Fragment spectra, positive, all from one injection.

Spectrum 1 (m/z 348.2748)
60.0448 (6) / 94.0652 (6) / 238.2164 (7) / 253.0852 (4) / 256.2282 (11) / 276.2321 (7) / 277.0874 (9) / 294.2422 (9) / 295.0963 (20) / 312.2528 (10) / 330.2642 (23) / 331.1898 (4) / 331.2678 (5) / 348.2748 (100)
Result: C18H38NO5+; most likely C18H37NO5 as [M+H]+. No structure assigned. Confidence 0.96. Elutes at 3.2 min.
Candidates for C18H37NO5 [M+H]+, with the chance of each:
  OCCCCCCCCCCCCC(O)C1NC(CO)C(O)C1O, p=0.18
  Broussonetine M, OCCCC(O)CCCCCCCCCC1NC(CO)C(O)C1O, p=0.13
  OCCCCC(O)CCCCCCCCC1NC(CO)C(O)C1O, p=0.08
  other, p=0.61

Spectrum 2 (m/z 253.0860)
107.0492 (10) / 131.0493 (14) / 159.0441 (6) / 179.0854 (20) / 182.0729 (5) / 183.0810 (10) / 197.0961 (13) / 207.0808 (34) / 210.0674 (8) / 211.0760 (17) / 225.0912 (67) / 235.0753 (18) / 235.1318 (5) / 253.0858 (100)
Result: Main product ions: 225.0912 C15H13O2+, 207.0808 C15H11O+. The ion is C16H13O3+. Confidence 1.00. Elutes at 3.2 min.

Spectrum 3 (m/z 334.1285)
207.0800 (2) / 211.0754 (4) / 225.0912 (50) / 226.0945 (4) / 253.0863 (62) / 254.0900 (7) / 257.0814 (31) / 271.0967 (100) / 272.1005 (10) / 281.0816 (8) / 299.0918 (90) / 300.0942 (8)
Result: Main product ions: 299.0918 C17H15O5+, 271.0967 C16H15O4+, 253.0863 C16H13O3+, 225.0912 C15H13O2+. C17H20NO6+; most likely C17H16O6 as [M+NH4]+. No structure assigned. Confidence 0.98. Elutes at 3.2 min.
Candidates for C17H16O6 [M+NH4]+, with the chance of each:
  O=C(O)Cc1cc(Cc2ccc(O)c(CC(=O)O)c2)ccc1O, p=0.20
  O=C(O)CCc1ccc(O)c(-c2cc(CC(=O)O)ccc2O)c1 (in silico), p=0.04
  other, p=0.76

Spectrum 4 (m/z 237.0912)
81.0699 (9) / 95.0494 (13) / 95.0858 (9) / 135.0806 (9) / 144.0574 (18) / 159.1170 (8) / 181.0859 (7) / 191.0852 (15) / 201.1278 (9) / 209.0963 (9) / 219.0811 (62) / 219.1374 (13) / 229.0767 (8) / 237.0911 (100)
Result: Peaks explained: 219.0811 C16H11O+, 209.0963 C15H13O+, 191.0852 C15H11+, 95.0494 C6H7O+. The ion is C16H13O2+. Likely class: Naphthalenes. Confidence 1.00. Elutes at 3.2 min.

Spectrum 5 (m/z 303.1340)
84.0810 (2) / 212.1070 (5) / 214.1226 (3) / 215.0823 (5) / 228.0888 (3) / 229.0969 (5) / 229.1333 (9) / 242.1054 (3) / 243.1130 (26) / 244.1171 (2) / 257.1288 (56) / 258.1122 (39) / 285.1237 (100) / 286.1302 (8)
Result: C16H19N2O4+; most likely C16H18N2O4 as [M+H]+. No structure assigned. Confidence 0.95. Elutes at 3.2 min.
Candidates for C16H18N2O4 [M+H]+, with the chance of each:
  C=CC1=C(C)C(=CC2=C(C)C(CCC(=O)O)C(=O)N2)NC1=O, p=0.38
  C=CC1=C(C)C(=O)NC1=CC1=C(C)C(CCC(=O)O)C(=O)N1, p=0.35
  other, p=0.27

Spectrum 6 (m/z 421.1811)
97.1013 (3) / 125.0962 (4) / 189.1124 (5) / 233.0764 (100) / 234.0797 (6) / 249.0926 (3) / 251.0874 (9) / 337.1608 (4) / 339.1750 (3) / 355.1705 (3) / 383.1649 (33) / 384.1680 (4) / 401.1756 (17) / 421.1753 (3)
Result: Unknown. Elutes at 3.2 min.

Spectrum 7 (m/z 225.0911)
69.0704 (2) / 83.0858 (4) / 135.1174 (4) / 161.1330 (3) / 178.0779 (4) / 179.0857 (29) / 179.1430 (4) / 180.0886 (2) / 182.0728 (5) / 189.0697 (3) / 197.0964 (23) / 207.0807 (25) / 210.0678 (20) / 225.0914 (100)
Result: The ion is C15H13O2+. Confidence 1.00. Elutes at 3.2 min.

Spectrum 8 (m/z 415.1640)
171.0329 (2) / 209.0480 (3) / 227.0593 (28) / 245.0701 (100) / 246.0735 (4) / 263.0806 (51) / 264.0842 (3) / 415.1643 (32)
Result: Not annotated. Elutes at 3.2 min.

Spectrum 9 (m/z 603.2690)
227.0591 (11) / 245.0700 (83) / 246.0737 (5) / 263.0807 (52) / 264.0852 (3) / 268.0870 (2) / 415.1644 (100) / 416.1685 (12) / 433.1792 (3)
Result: Unknown. Elutes at 3.2 min.

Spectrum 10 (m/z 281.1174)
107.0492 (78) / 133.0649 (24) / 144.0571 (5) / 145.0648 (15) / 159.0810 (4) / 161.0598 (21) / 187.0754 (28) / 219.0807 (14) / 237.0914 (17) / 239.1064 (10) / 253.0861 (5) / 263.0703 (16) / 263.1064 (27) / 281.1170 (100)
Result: The ion is C18H17O3+. Confidence 1.00. Elutes at 3.2 min.

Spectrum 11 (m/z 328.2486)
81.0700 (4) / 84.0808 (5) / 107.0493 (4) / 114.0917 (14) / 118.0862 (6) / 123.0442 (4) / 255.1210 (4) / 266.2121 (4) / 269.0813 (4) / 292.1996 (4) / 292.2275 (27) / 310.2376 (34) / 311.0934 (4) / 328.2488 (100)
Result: Fragment formulas: 310.2376 C18H32NO3+, 292.2275 C18H30NO2+, 118.0862 C5H12NO2+, 114.0917 C6H12NO+. C18H34NO4+; most likely C18H33NO4 as [M+H]+. No structure assigned. Confidence 0.72. Elutes at 3.2 min.

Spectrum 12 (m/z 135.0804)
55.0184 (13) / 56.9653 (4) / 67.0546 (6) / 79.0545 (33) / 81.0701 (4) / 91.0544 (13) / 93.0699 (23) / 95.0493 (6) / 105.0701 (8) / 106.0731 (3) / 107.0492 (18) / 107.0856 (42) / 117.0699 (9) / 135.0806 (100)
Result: The ion is C9H11O+. Confidence 1.00. Elutes at 3.3 min.

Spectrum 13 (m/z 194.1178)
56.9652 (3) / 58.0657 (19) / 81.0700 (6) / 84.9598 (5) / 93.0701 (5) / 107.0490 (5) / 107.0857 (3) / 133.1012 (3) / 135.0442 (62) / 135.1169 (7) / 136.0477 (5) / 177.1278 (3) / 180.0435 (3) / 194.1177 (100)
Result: Peaks explained: 135.1169 C10H15+, 135.0442 C8H7O2+, 58.0657 C3H8N+. The ion is C11H16NO2+. Confidence 1.00. Elutes at 3.3 min.
Candidates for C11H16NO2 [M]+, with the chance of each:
  (4-carboxyphenyl)methyl-trimethylazanium, C[N+](C)(C)Cc1ccc(C(=O)O)cc1, p=0.30
  other, p=0.70

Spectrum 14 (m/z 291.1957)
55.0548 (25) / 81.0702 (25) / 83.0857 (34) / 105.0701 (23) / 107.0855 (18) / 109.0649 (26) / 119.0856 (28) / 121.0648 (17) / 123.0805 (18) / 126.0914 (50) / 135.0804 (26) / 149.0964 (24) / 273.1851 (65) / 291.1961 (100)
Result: The ion is C18H27O3+. Confidence 1.00. Elutes at 3.3 min.

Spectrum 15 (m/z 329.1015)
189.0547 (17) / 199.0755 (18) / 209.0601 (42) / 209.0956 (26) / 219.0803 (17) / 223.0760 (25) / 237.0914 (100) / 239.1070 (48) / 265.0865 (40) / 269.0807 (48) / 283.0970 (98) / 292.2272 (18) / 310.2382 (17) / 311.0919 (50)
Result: C18H17O6+; most likely C18H16O6 as [M+H]+. No structure assigned. Confidence 0.96. Elutes at 3.3 min.

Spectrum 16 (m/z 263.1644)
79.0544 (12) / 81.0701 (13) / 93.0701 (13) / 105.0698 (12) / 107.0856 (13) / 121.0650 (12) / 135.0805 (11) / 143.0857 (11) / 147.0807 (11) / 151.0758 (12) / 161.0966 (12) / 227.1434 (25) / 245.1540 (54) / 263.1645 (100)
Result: Fragments: 245.1540 C16H21O2+, 227.1434 C16H19O+, 107.0856 C8H11+. The ion is C16H23O3+. Confidence 1.00. Elutes at 3.3 min.

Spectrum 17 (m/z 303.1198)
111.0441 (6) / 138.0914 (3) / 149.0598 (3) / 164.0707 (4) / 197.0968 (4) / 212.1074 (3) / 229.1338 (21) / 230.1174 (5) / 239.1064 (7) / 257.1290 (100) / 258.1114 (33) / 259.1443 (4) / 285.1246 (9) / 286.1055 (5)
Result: No annotation. Elutes at 3.3 min.

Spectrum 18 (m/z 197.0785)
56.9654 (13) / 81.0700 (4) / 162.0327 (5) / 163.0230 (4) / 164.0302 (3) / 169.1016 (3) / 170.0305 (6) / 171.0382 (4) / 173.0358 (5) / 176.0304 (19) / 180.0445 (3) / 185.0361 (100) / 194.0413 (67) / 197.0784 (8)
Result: No annotation. Elutes at 3.4 min.

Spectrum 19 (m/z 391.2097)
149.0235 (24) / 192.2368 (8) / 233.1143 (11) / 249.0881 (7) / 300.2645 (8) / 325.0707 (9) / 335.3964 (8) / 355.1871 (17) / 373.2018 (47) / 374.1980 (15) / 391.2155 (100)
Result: No annotation. Elutes at 3.4 min.

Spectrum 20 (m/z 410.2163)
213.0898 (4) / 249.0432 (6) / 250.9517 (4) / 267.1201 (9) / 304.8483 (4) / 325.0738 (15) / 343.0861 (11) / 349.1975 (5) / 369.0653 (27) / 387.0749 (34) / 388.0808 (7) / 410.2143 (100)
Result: Unknown. Elutes at 3.4 min.

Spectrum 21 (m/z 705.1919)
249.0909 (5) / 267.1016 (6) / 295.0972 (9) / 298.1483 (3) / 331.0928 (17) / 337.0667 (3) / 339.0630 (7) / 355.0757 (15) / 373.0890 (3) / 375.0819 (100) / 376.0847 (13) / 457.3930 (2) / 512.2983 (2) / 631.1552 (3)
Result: Unknown. Elutes at 3.4 min.

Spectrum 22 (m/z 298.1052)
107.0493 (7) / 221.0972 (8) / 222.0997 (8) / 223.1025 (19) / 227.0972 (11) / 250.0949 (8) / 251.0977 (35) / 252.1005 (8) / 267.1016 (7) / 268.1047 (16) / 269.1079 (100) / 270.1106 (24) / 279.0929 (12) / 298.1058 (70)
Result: No confident match or formula. Elutes at 3.4 min.

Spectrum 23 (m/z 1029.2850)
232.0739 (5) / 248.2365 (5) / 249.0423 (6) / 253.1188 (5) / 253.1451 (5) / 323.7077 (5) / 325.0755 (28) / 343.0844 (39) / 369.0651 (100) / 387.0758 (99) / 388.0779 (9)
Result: Not annotated. Elutes at 3.4 min.

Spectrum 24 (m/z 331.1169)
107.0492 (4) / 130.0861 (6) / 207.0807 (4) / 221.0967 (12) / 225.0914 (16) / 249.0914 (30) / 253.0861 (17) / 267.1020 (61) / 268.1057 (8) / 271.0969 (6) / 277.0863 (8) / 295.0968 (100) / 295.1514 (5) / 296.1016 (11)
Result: C18H19O6+; most likely C18H18O6 as [M+H]+. No structure assigned. Confidence 0.91. Elutes at 3.4 min.
Candidates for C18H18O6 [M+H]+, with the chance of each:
  O=C(O)CCc1ccc(O)c(-c2cc(CCC(=O)O)ccc2O)c1, p=0.26
  O=C(O)CCc1ccc(Oc2cc(CCC(=O)O)ccc2O)cc1, p=0.08
  other, p=0.66

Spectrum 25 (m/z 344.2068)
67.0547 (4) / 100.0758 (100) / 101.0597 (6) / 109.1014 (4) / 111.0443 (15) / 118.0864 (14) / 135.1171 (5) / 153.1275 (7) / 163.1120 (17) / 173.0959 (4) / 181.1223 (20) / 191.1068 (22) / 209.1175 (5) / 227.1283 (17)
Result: Fragment formulas: 227.1283 C12H19O4+, 181.1223 C11H17O2+, 100.0758 C5H10NO+. C17H30NO6+; most likely C17H29NO6 as [M+H]+. No structure assigned. Confidence 0.72. Elutes at 3.4 min.

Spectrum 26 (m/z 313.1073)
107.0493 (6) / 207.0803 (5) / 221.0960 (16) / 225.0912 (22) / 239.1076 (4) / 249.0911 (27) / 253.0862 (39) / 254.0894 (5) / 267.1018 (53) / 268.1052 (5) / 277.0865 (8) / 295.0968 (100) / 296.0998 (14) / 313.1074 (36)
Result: Fragment formulas: 295.0968 C18H15O4+, 267.1018 C17H15O3+, 253.0862 C16H13O3+. C18H17O5+; most likely C18H16O5 as [M+H]+. No structure assigned. Confidence 0.90. Elutes at 3.5 min.

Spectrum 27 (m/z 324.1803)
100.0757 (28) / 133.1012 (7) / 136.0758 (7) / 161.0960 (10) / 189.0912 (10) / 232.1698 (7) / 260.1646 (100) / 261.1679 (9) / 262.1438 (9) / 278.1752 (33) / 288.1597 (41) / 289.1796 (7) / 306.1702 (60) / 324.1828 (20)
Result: The ion is C17H26NO5+. Confidence 1.00. Elutes at 3.5 min.

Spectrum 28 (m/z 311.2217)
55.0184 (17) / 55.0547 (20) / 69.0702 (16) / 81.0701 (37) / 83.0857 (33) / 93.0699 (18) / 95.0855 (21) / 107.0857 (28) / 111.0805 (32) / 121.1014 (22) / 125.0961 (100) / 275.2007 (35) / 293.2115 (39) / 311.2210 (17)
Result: The ion is C18H31O4+. Confidence 1.00. Elutes at 3.5 min.

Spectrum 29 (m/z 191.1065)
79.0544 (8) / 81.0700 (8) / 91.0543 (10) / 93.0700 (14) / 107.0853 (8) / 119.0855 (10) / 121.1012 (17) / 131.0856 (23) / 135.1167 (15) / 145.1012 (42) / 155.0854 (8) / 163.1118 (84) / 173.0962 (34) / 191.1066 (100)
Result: The ion is C12H15O2+. Confidence 1.00. Co-elutes with scan 25, which gives this ion as a fragment: possibly formed in the source. Elutes at 3.5 min.

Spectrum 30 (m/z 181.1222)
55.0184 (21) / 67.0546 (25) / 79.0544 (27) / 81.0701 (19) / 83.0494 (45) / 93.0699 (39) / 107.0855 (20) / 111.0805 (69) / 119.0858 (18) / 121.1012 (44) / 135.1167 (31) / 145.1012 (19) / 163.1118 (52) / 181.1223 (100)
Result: The ion is C11H17O2+. Confidence 1.00. Elutes at 3.5 min.

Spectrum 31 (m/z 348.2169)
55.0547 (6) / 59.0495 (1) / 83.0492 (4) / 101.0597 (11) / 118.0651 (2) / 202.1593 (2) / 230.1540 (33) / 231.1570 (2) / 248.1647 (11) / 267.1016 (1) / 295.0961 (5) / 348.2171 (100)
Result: Tentative composition C20H30NO4+. Confidence 0.89. Elutes at 3.5 min.
Candidates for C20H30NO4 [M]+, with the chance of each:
  O=C(O)CCCCCCCC=Cc1cccc[n+]1CCCCC(=O)O (in silico), p=0.13
  O=C(O)CCCCCCCC=Cc1ccc[n+](CCCCC(=O)O)c1 (in silico), p=0.04
  other, p=0.83

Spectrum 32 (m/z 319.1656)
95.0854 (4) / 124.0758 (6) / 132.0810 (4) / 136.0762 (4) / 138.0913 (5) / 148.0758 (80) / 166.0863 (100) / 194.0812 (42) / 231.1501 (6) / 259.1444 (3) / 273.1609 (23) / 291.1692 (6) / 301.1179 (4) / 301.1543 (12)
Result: C17H23N2O4+; most likely C17H22N2O4 as [M+H]+. No structure assigned. Confidence 0.95. Elutes at 3.5 min.

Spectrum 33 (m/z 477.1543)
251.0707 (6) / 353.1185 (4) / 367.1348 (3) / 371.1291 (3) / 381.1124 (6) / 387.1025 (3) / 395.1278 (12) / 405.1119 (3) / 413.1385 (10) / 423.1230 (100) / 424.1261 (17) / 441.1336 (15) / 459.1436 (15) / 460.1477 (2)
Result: Assigned ions: 441.1336 C27H21O6+, 423.1230 C27H19O5+. C27H25O8+; most likely C27H24O8 as [M+H]+. No structure assigned. Confidence 0.90. Elutes at 3.6 min.

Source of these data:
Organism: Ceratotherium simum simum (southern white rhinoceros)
MS platform: Q Exactive
Study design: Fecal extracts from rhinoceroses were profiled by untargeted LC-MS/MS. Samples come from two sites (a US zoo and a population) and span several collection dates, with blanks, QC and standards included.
Sample metadata: extract: methanol-water (1:1); setting: zoo; latitude and longitude as deposited: 32.88 N, 117.23 W; health: healthy; sex: female; method: C18 reverse phase, positive ESI, Q Exactive; material: feces
Study: SD Zoo - Rhino fecal samples 2019
Repository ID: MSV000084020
